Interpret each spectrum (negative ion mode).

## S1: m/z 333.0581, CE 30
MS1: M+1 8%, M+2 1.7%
78.958 (16, O3P-), 96.968 (5, H2O4P-), 152.994 (73, C3H6O5P- loss of C6H12O6), 171.005 (7, C3H8O6P- loss of C6H10O5), 241.011 (44, C6H10O8P- loss of C3H8O3), 333.058 (100, C9H18O11P- (precursor))
Best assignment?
C9H18O11P-; most likely C9H19O11P as [M-H]-. No structure assigned. Likely class: Glycerophospholipids. (p = 1.00). It comes off at 9.9 min.
Structure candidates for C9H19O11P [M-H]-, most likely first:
  0.49 Glycerylphosphoinositol, O=P(O)(OCC(O)CO)OC1C(O)C(O)C(O)C(O)C1O
  0.07 O=P(O)(OCC(O)CO)OC1OC(CO)C(O)C(O)C1O
  0.03 O=P(O)(OC(CO)CO)OC1C(O)C(O)C(O)C(O)C1O (in silico)
  0.41 none of these

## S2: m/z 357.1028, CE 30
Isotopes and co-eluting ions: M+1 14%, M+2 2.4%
59.012 (4, C2H3O2-), 71.012 (13, C3H3O2-), 73.940 (2), 75.007 (4, C2H3O3-), 85.028 (13, C4H5O2-), 87.007 (16, C3H3O3-), 113.023 (31, C5H5O3-), 151.125 (2), 165.039 (3, C5H9O6- loss of C7H12O6), 171.089 (2), 181.070 (5, C6H13O6- loss of C6H8O6), 217.812 (2), 222.843 (2), 339.093 (11), 357.103 (100, C12H21O12- (precursor))
Identity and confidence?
C12H21O12-; most likely C12H22O12 as [M-H]-. No structure assigned. (p = 0.97). It comes off at 10.0 min.

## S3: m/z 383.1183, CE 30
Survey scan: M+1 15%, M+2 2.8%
87.007 (3), 191.055 (100, C7H11O6- loss of C7H12O6)
Identity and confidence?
Composition C14H23O12-; not identified further. (p = 0.96). It comes off at 10.0 min.

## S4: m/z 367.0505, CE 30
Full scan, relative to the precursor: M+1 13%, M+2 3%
57.033 (18, C3H5O-), 59.012 (25, C2H3O2-), 71.012 (15, C3H3O2-), 72.992 (28, C2HO3-), 73.028 (4, C3H5O2-), 85.028 (100, C4H5O2-), 89.023 (12, C3H5O3-), 101.023 (10, C4H5O3-), 103.002 (8, C3H3O4-), 111.007 (7, C5H3O3-), 113.023 (25, C5H5O3-), 129.018 (87, C5H5O4-), 131.033 (8, C5H7O4-), 133.013 (5, C4H5O5-), 173.008 (7, C6H5O6- loss of C6H10O7), 191.018 (6, C6H7O7- loss of C6H8O6), 193.034 (72, C6H9O7- loss of C6H6O6), 193.054 (2), 367.050 (75, C12H15O13- (precursor))
What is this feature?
C12H15O13-; most likely C12H16O13 as [M-H]-. No structure assigned. (p = 0.99). It comes off at 10.0 min.

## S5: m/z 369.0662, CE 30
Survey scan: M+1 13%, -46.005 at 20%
59.012 (15, C2H3O2-), 71.012 (25, C3H3O2-), 72.992 (48, C2HO3-), 73.028 (39, C3H5O2-), 85.028 (28, C4H5O2-), 89.023 (11, C3H5O3-), 101.022 (21, C4H5O3-), 103.002 (7, C3H3O4-), 113.023 (68, C5H5O3-), 115.002 (100, C4H3O4-), 129.018 (8, C5H5O4-), 131.033 (37, C5H7O4-), 157.012 (12, C6H5O5-), 175.023 (55, C6H7O6- loss of C6H10O7), 193.034 (49, C6H9O7- loss of C6H8O6), 235.045 (14, C8H11O8- loss of C4H6O5), 309.046 (27, C10H13O11- loss of C2H4O2), 369.066 (11, C12H17O13- (precursor))
Best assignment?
Composition C12H17O13-; not identified further. (p = 1.00). It comes off at 10.3 min.

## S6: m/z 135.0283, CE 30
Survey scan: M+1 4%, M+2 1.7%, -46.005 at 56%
72.991 (7, C2HO3- loss of C2H6O2), 75.007 (100, C2H3O3- loss of C2H4O2), 91.057 (23), 135.028 (24, C4H7O5- (precursor))
What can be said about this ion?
Composition C4H7O5-; not identified further. (p = 0.92). It comes off at 10.3 min.

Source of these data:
Organism: Homo sapiens
Mass spectrometer: Thermo Q Exactive Plus Orbitrap
Method: HILIC, negative mode
Material: jejunum lumen supernatant
Time: time point 6
This injection: factor: Time point 6
Project: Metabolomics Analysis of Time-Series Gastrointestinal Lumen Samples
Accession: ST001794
